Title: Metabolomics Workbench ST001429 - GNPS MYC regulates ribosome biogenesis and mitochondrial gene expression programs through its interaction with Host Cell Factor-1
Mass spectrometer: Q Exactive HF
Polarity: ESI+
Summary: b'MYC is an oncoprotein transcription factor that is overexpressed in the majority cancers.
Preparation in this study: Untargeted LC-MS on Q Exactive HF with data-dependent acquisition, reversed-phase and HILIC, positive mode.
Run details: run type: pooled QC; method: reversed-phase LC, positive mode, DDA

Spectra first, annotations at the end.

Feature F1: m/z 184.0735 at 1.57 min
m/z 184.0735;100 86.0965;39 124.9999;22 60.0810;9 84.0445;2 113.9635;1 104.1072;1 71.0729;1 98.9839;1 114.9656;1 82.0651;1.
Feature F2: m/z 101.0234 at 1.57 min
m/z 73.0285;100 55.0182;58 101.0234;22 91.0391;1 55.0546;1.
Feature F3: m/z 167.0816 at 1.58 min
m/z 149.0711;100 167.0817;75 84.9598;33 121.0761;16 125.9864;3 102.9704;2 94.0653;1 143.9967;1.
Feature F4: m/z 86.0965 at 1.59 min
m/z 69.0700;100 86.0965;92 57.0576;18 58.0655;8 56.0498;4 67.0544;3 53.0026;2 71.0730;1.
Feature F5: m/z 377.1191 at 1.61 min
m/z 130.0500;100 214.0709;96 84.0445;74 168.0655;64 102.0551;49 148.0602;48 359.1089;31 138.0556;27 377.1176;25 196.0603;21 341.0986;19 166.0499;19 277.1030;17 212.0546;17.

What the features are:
F1 (184.0735): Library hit: Phosphocholine; C5H15NO4P; [M]+; OP(=O)(O)OCC[N+](C)(C)C. (Organic nitrogen compounds > Organonitrogen compounds)
F2 (101.0234): Ion formula C4H5O3+; adduct and structure open. Estimated probability 1.00.
Structure candidates for C4H6O4 [M+H-H2O]+, most likely first: Succinic acid, O=C(O)CCC(=O)O 30%; Methylmalonic acid, CC(C(=O)O)C(=O)O 6%; something else 64%
F3 (167.0816): C8H11N2O2+; most likely C8H10N2O2 as [M+H]+. No structure assigned. Estimated probability 0.98.
F4 (86.0965): Ion formula C5H12N+; adduct and structure open. May be an in-source fragment.
F5 (377.1191): C14H21N2O10+; most likely C14H20N2O10 as [M+H]+. No structure assigned. Class: Carboxylic acids and derivatives.
Structure candidates for C14H20N2O10 [M+H]+, most likely first: O=C(O)CCC(=O)NC(CCC(=O)NC(CCC(=O)O)C(=O)O)C(=O)O (in silico) 19%; O=C(O)CCC(NC(=O)CCC(=O)NC(CCC(=O)O)C(=O)O)C(=O)O 7%; something else 74%
